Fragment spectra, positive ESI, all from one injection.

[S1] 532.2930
126.023 (452), 157.102 (167, C12H13+), 159.115 (185), 197.134 (291), 199.146 (160), 208.065 (432, C7H14NO4S+), 209.133 (379, C16H17+), 211.150 (260), 215.141 (157), 223.148 (176, C17H19+), 225.161 (276), 227.144 (297, C16H19O+), 235.150 (177), 253.160 (294), 317.225 (482, C24H29+), 333.223 (208, C24H29O+ (C2H17NO7S lost)), 335.236 (999, C24H31O+ (C2H15NO7S lost)), 336.241 (260), 351.234 (250, C21H35O2S+ (C5H11NO6 lost)), 353.247 (223, C24H33O2+ (C2H13NO6S lost)), 460.250 (798, C23H40O7S+•), 478.261 (266, C26H40NO5S+ (3 H2O lost))
Likely formula C26H45NO8S ([M+H]+, ion C26H46NO8S+). Confidence 0.95. Retention 3.5 min.
Ranked candidates for C26H45NO8S [M+H]+: 0.04 CC(CCC(=O)NCCS(=O)(=O)O)C1CCC2(O)C3C(O)CC4CC(O)CC(O)C4(C)C3CCC12C | 0.03 CC(CCC(=O)NCCS(=O)(=O)O)C1CCC2C3C(O)C(O)C4CC(O)CCC4(C)C3CC(O)C12C (in silico) | 0.03 CC(CCC(=O)NCCS(=O)(=O)O)C1CCC2C3C(O)CC4CC(O)CC(O)C4(C)C3CC(O)C12C (in silico) | 0.90 something else

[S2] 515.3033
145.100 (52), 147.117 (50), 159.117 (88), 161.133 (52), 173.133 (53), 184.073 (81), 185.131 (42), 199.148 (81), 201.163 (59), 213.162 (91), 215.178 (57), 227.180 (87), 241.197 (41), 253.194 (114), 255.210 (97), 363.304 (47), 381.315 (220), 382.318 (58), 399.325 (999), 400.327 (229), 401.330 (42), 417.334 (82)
Not annotated. Retention 4.7 min.

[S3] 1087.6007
399.326 (53, C27H43O2+), 417.334 (93, C25H46NaO3+), 439.316 (122), 457.328 (421, C27H46NaO4+), 458.334 (89), 470.379 (61), 471.384 (66, C31H51O3+), 475.338 (999), 476.343 (257), 477.352 (56), 479.286 (71), 480.279 (70), 497.294 (126), 498.297 (56), 504.312 (245), 505.321 (65, C26H49O7S+), 520.313 (55), 522.323 (92), 540.341 (98), 555.296 (415), 556.300 (172), 557.322 (56)
Composition C54H96NaO16S2+; not identified further. Confidence 1.00. Retention 4.7 min.

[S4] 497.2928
145.101 (115, C11H13+), 147.117 (80, C11H15+), 159.117 (119, C12H15+), 161.133 (59, C12H17+), 173.133 (71, C13H17+), 199.148 (77, C15H19+), 201.164 (58, C15H21+), 213.164 (128, C16H21+), 215.179 (70, C16H23+), 227.181 (104), 241.195 (61, C18H25+), 253.194 (84, C19H25+), 255.211 (109, C19H27+), 291.232 (129, C19H31O2+), 305.248 (90, C20H33O2+ (C7H12O4S lost)), 339.269 (58, C24H35O+ (C3H10O5S lost)), 381.314 (54), 399.325 (999, C27H43O2+ (H2O4S lost)), 400.329 (290), 417.336 (312, C27H45O3+ (SO3 lost)), 418.338 (78), 464.283 (110)
Composition C27H45O6S+; not identified further. Confidence 1.00. Retention 4.6 min.

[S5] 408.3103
100.077 (136), 147.117 (149, C11H15+), 157.101 (167, C12H13+), 159.116 (242, C12H15+), 171.117 (155, C13H15+), 185.132 (199, C14H17+), 199.148 (380, C15H19+), 209.132 (486, C16H17+ (C8H25NO4 lost)), 211.147 (203, C16H19+ (C8H23NO4 lost)), 213.164 (500, C16H21+ (C8H21NO4 lost)), 225.164 (175), 227.143 (520), 227.179 (268), 229.158 (153), 241.196 (142), 295.240 (159), 319.242 (484, C24H31+ (H11NO4 lost)), 320.244 (137), 337.252 (999, C24H33O+ (H9NO3 lost)), 338.255 (226), 354.278 (885, C24H36NO+ (3 H2O lost)), 355.282 (192)
Likely formula C24H41NO4 ([M+H]+, ion C24H42NO4+). Confidence 0.90. Retention 4.5 min.
Ranked candidates for C24H41NO4 [M+H]+: 0.45 CC(CCC(N)=O)C1CCC2C3C(O)CC4CC(O)CCC4(C)C3CC(O)C12C | 0.05 CC(CCC(=O)O)C1CCC2C3C(O)CC4CC(N)CCC4(C)C3CC(O)C12C | 0.50 something else

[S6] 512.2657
126.022 (384, C2H8NO3S+), 163.112 (643, C11H15O+), 175.111 (171, C12H15O+), 187.111 (280, C13H15O+), 189.127 (121, C13H17O+), 208.064 (720, C7H14NO4S+), 223.148 (155, C17H19+), 225.131 (150, C13H21OS+), 288.125 (623, C13H22NO4S+), 289.128 (127), 315.211 (158, C24H27+ (C2H15NO7S lost)), 323.236 (170, C23H31O+ (C3H11NO6S lost)), 325.213 (172), 333.221 (999, C24H29O+ (C2H13NO6S lost)), 334.224 (295), 351.232 (882, C24H31O2+ (C2H11NO5S lost)), 352.236 (239), 369.242 (372, C24H33O3+ (C2H9NO4S lost)), 387.251 (120), 458.236 (236, C26H36NO4S+ (3 H2O lost)), 476.248 (318, C26H38NO5S+ (2 H2O lost)), 494.256 (177, C26H40NO6S+ (H2O lost))
Composition C26H42NO7S+; not identified further. Class: Steroids and steroid derivatives. Confidence 0.99. Retention 3.3 min.

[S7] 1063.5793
126.022 (36), 335.239 (191), 336.239 (60), 460.252 (999, C26H38NO4S+), 461.254 (370), 462.247 (110), 478.260 (484), 479.268 (163), 480.266 (65), 494.250 (47, C33H36NOS+), 496.269 (245), 497.277 (73), 510.250 (30), 512.264 (46), 514.283 (230, C26H44NO7S+), 515.287 (85), 529.262 (31), 532.293 (95)
Composition C52H91N2O16S2+; not identified further. Class: Steroids and steroid derivatives. Confidence 0.94. Retention 3.5 min.

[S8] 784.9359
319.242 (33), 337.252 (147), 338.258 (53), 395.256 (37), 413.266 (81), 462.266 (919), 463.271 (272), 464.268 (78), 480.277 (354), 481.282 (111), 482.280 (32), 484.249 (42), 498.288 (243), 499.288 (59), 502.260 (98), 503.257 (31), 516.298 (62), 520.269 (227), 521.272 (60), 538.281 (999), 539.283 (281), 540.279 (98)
No confident match or formula. Retention 4.1 min.

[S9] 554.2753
126.023 (114), 148.004 (999), 150.004 (73), 184.071 (173), 375.226 (119), 391.226 (85, C21H36NaO3S+ (C5H9NO5 lost)), 393.239 (309), 394.239 (85, C20H37NNaO3S+ (C6H8O5 lost)), 409.240 (144), 411.250 (172), 412.250 (83), 427.247 (272), 428.247 (101, C22H38NO5S+ (C4H7NaO3 lost)), 429.262 (353, C24H38NaO5+ (C2H7NO3S lost)), 430.258 (96), 461.252 (70, C24H38NaO7+ (C2H7NOS lost)), 498.213 (72, C22H37NNaO8S+ (C4H8 lost)), 500.241 (230), 518.254 (233), 534.251 (92), 535.249 (75), 552.232 (381)
Likely formula C26H45NO8S ([M+Na]+, ion C26H45NNaO8S+). Confidence 0.97. Retention 3.8 min.
Ranked candidates for C26H45NO8S [M+Na]+: 0.07 CC(CCC(=O)NCCS(=O)(=O)O)C1CCC2C3C(O)C(O)C4CC(O)CCC4(C)C3CC(O)C12C (in silico) | 0.06 CC(CCC(=O)NCCS(=O)(=O)O)C1CCC2(O)C3C(O)CC4CC(O)CC(O)C4(C)C3CCC12C | 0.03 CC(CCC(=O)NCCS(=O)(=O)O)C1CCC2C3C(O)CC4CC(O)C(O)CC4(C)C3CC(O)C12C (in silico) | 0.03 CC(CCC(=O)NCCS(=O)(=O)O)C1C(O)CC2C3C(O)CC4CC(O)CCC4(C)C3CC(O)C21C (in silico) | 0.81 something else

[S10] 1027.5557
335.236 (106), 353.248 (37), 460.251 (217, C26H38NO4S+), 461.254 (60), 478.261 (441), 479.264 (141), 480.264 (37), 494.256 (52), 496.271 (999), 497.275 (304), 498.274 (84), 512.267 (103, C26H42NO7S+), 513.271 (32), 514.282 (574), 515.285 (163), 516.284 (50), 1027.556 (117, precursor)
Composition C52H87N2O14S2+; not identified further. Class: Steroids and steroid derivatives. Confidence 0.99. Retention 3.9 min.

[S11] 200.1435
143.073 (123, C10H9N+•), 157.089 (80, C11H11N+•), 170.097 (748, C12H12N+ (C2H6 lost)), 171.103 (437, C12H13N+•), 172.108 (68), 175.063 (32), 200.143 (999, precursor)
Likely formula C14H17N ([M+H]+, ion C14H18N+). Confidence 0.98. Retention 3.4 min.

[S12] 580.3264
148.005 (977, C2H7NNaO3S+), 150.003 (49, C3H4NO6+), 166.016 (34), 172.135 (72), 184.071 (115), 400.290 (52), 401.289 (32), 418.203 (32), 455.314 (37), 506.328 (42, C27H49NNaO4S+ (C2H2O3 lost)), 524.282 (40), 526.296 (999), 527.301 (304), 528.301 (131), 529.302 (38), 544.302 (319), 545.311 (117), 562.319 (166, C29H49NNaO6S+ (H2O lost)), 563.318 (83), 577.335 (32), 578.249 (32), 578.333 (37)
Likely formula C29H51NO7S ([M+Na]+, ion C29H51NNaO7S+). Confidence 0.96. Retention 4.8 min.
Ranked candidates for C29H51NO7S [M+Na]+: 0.30 CC(CCCC(C)C1CCC2C3C(O)CC4CC(O)CCC4(C)C3CC(O)C12C)C(=O)NCCS(=O)(=O)O | 0.70 something else

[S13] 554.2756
148.004 (999, C2H7NNaO3S+), 335.235 (83), 375.226 (67), 393.242 (200, C21H38NaO3S+ (C5H7NO5 lost)), 409.225 (58, C19H37O7S+ (C7H8NNaO lost)), 409.240 (73, C23H37O4S+ (C3H8NNaO4 lost)), 411.252 (328), 412.252 (60, C22H38NO4S+ (C4H7NaO4 lost)), 429.259 (429, C24H38NaO5+ (C2H7NO3S lost)), 430.266 (87), 482.231 (286, C23H39NaO7S+•), 483.237 (117, C23H40NaO7S+ (C3H5NO lost)), 500.244 (242), 516.231 (66), 518.253 (267), 519.262 (72), 520.261 (50), 534.253 (71), 535.263 (69), 536.266 (178, C26H43NNaO7S+ (H2O lost)), 537.266 (65), 552.260 (84)
Composition C26H45NNaO8S+; not identified further. Confidence 0.96. Retention 3.5 min.

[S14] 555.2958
399.326 (42), 439.319 (109), 440.325 (42), 457.329 (298, C27H46NaO4+ (H2O4S lost)), 458.332 (100), 475.339 (999, C27H48NaO5+ (SO3 lost)), 476.342 (300), 477.347 (53)
Composition C27H48NaO8S+; not identified further. Confidence 1.00. Retention 4.7 min.

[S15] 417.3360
119.086 (214, C9H11+), 145.100 (341, C11H13+), 147.116 (151, C11H15+), 149.133 (161, C11H17+), 159.116 (419), 161.132 (210, C12H17+), 171.114 (156), 173.133 (173, C13H17+), 185.132 (240, C14H17+), 199.149 (278, C15H19+), 201.164 (156, C15H21+), 213.164 (329, C16H21+), 215.179 (186, C16H23+), 227.178 (359), 241.194 (133), 253.195 (180), 255.210 (328, C19H27+ (C8H18O3 lost)), 291.227 (190), 305.246 (144), 399.325 (999, C27H43O2+ (H2O lost)), 400.333 (246, C27H44O2+•), 417.336 (182, precursor)
Composition C27H45O3+; not identified further. Confidence 1.00. Retention 4.7 min.

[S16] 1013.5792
337.253 (133), 338.255 (40), 462.267 (999, C26H40NO4S+), 463.270 (281), 464.268 (72, C22H42NO7S+), 480.277 (456), 481.280 (126), 482.279 (36), 498.288 (236), 499.290 (65), 516.297 (75)
Composition C52H89N2O13S2+; not identified further. Another ion of the same compound would help confirm this. Confidence 0.92. Retention 4.2 min.

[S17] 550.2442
126.019 (137, C5H4NO3+), 148.004 (156, C2H7NNaO3S+), 184.074 (58, C10H11NNaO+), 208.064 (137, C7H14NO4S+), 209.131 (59), 229.163 (60, C13H25OS+), 315.205 (65), 333.220 (165, C24H29O+), 334.223 (110, C16H32NO6+), 335.231 (70), 351.232 (216), 370.245 (101), 423.206 (124, C19H35O8S+ (C7H6NNa lost)), 425.230 (999, C24H34NaO5+ (C2H7NO3S lost)), 426.231 (215), 427.246 (189, C24H36NaO5+ (C2H5NO3S lost)), 458.231 (97), 476.245 (157), 494.007 (73), 494.255 (69, C24H41NNaO6S+ (C2O2 lost)), 534.203 (70), 550.240 (310, precursor)
Likely formula C26H41NO8S ([M+Na]+, ion C26H41NNaO8S+). Confidence 0.98. Retention 3.4 min.
Ranked candidates for C26H41NO8S [M+Na]+: 0.10 CC(CCC(=O)NCCS(=O)(=O)O)C1CCC2C3C(O)CC4CC(O)CCC4(C)C3C(=O)C(=O)C12C (in silico) | 0.90 something else

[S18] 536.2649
126.021 (40), 148.003 (999), 150.002 (40), 253.194 (69, C19H25+), 254.198 (77), 255.210 (70, C19H27+), 335.236 (73, C24H31O+), 336.239 (60, C16H34NO6+), 337.248 (46), 353.248 (72), 375.229 (70), 393.240 (178), 411.251 (304, C24H36NaO4+ (C2H7NO3S lost)), 412.252 (81), 461.262 (41), 478.257 (48), 500.243 (331), 501.248 (90), 518.257 (426), 519.256 (114), 534.217 (78), 536.268 (162, precursor)
Composition C26H43NNaO7S+; not identified further. Class: Steroids and steroid derivatives. Confidence 0.94. Retention 3.9 min.

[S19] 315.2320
119.086 (227, C9H11+ (C12H20O2 lost)), 143.086 (215, C11H11+ (C10H20O2 lost)), 145.101 (510, C11H13+ (C10H18O2 lost)), 155.084 (184), 157.103 (303), 159.116 (295), 169.101 (288, C13H13+ (C8H18O2 lost)), 171.117 (386, C13H15+ (C8H16O2 lost)), 183.114 (208), 185.132 (197, C14H17+ (C7H14O2 lost)), 187.113 (269), 189.127 (303, C13H17O+ (C8H14O lost)), 197.133 (779, C15H17+ (C6H14O2 lost)), 211.149 (182), 215.142 (589, C15H19O+ (C6H12O lost)), 223.147 (685), 229.158 (430, C16H21O+ (C5H10O lost)), 239.178 (262), 254.202 (204), 279.211 (280, C21H27+ (2 H2O lost)), 297.222 (999, C21H29O+ (H2O lost)), 298.224 (340)
Composition C21H31O2+; not identified further. Confidence 1.00. Retention 4.3 min.

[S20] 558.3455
126.022 (105, C2H8NO3S+), 145.101 (108, C11H13+), 159.117 (115, C12H15+), 173.133 (62, C13H17+), 187.148 (47, C14H19+), 199.147 (82, C15H19+), 213.163 (120, C16H21+), 227.179 (112, C17H23+), 241.195 (139, C18H25+), 250.111 (136, C10H20NO4S+), 253.194 (158, C19H25+), 255.211 (71, C19H27+), 269.191 (72, C19H25O+), 379.300 (390, C27H39O+ (C2H13NO6S lost)), 380.302 (154), 457.332 (51, C29H45O4+ (H7NO3S lost)), 475.341 (126, C29H47O5+ (H5NO2S lost)), 476.341 (81, C25H50NO5S+ (C4H2O2 lost)), 504.313 (999, C29H46NO4S+ (3 H2O lost)), 505.317 (364), 506.312 (101), 522.325 (53, C29H48NO5S+ (2 H2O lost))
Likely formula C29H51NO7S ([M+H]+, ion C29H52NO7S+). Class: Steroids and steroid derivatives. Confidence 0.90. Retention 4.7 min.
Ranked candidates for C29H51NO7S [M+H]+: 0.44 CC(CCCC(C)C1CCC2C3C(O)CC4CC(O)CCC4(C)C3CC(O)C12C)C(=O)NCCS(=O)(=O)O | 0.56 something else

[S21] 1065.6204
399.324 (487), 400.328 (148), 417.335 (999, C27H45O3+), 418.339 (303), 419.341 (39), 435.346 (69, C27H47O4+), 479.281 (186), 480.285 (56), 497.292 (351), 498.295 (101), 515.303 (54), 533.313 (58), 905.705 (30), 985.657 (39)
Composition C54H97O16S2+; not identified further. Confidence 1.00. Retention 4.7 min.
Ranked candidates for C27H48O8S [2M+H]+: 0.24 5b-Cyprinol sulfate, CC(CCCC(CO)COS(=O)(=O)O)C1CCC2C3C(O)CC4CC(O)CCC4(C)C3CC(O)C12C | 0.07 CC(CCCC(CO)COS(=O)(=O)O)C1CCC2C3C(O)CC4CC(O)CCC4(C)C3C(O)CC12C | 0.03 CC(CCCC(C)(O)COS(=O)(=O)O)C1CCC2C3C(O)CC4CC(O)CCC4(C)C3CC(O)C12C | 0.66 something else

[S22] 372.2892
145.101 (209, C11H13+), 147.116 (204, C11H15+), 157.100 (253, C12H13+), 159.116 (307, C12H15+), 171.117 (210, C13H15+), 173.132 (171, C13H17+ (C11H21NO2 lost)), 183.116 (238, C14H15+ (C10H23NO2 lost)), 185.131 (312), 199.148 (581, C15H19+ (C9H19NO2 lost)), 209.133 (684), 211.149 (318, C16H19+ (C8H19NO2 lost)), 213.163 (529, C16H21+ (C8H17NO2 lost)), 225.162 (192), 227.144 (690, C16H19O+ (C8H19NO lost)), 227.179 (306, C17H23+ (C7H15NO2 lost)), 229.157 (210), 253.193 (172), 293.225 (171), 295.241 (261, C22H31+ (C2H7NO2 lost)), 319.242 (548, C24H31+ (2 H2O + NH3 lost)), 337.253 (999, C24H33O+ (H2O + NH3 lost)), 354.278 (638, C24H36NO+ (H2O lost))
Composition C24H38NO2+; not identified further. Class: Steroids and steroid derivatives. Confidence 1.00. Retention 4.5 min.

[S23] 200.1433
143.073 (114, C10H9N+•), 151.077 (32), 157.089 (100, C11H11N+•), 166.063 (29), 170.097 (673, C12H12N+ (C2H6 lost)), 171.106 (471), 172.065 (38), 200.143 (999, precursor)
Likely formula C14H17N ([M+H]+, ion C14H18N+). Confidence 0.97. Retention 4.9 min.

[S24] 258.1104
98.986 (121), 104.107 (634, C5H14NO+ (C3H7O5P lost)), 125.000 (722, C2H6O4P+ (C6H15NO2 lost)), 166.061 (65), 184.073 (999, C5H15NO4P+ (C3H6O2 lost)), 185.075 (54), 258.110 (119, precursor)
C8H20NO6P, [M+H]+: Glycero-3-phosphocholine or an isomer (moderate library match). C[N+](C)(C)CCOP(=O)([O-])OCC(O)CO. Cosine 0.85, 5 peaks. Retention 0.3 min.

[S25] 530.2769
126.022 (442, C2H8NO3S+), 197.132 (134, C15H17+), 208.063 (507, C7H14NO4S+), 209.132 (135, C16H17+), 211.148 (157, C16H19+), 213.128 (129), 223.148 (151, C17H19+), 227.144 (230, C16H19O+), 241.158 (167), 315.213 (160), 323.238 (153), 333.222 (852, C24H29O+ (C2H15NO7S lost)), 334.222 (267), 335.235 (204), 351.232 (999, C24H31O2+ (C2H13NO6S lost)), 352.235 (213), 369.242 (306, C24H33O3+ (C2H11NO5S lost)), 458.235 (356), 460.247 (195), 476.246 (713, C26H38NO5S+ (3 H2O lost)), 477.248 (223), 494.256 (229, C26H40NO6S+ (2 H2O lost))
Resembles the [M+H]+ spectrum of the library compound (CC(CCC(=O)NCCS(=O)(=O)O)C1CCC2C3C(O)CC4CC(=O)CCC4(C)C3CC(O)C12C, m/z 514.2833); the precursor differs by +O. So [M+H]+ of C26H43NO8S. Treat the relationship as a lead only. Retention 3.8 min.

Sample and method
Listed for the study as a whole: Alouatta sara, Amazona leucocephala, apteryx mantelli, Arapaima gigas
Instrument: maXis
Sample: extract: methanol, 6x diluted; method: Kinetex Polar C18, qTOF maXis, positive mode
Project: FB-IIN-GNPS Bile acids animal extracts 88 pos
Keywords: bile acids, animal extract
Repository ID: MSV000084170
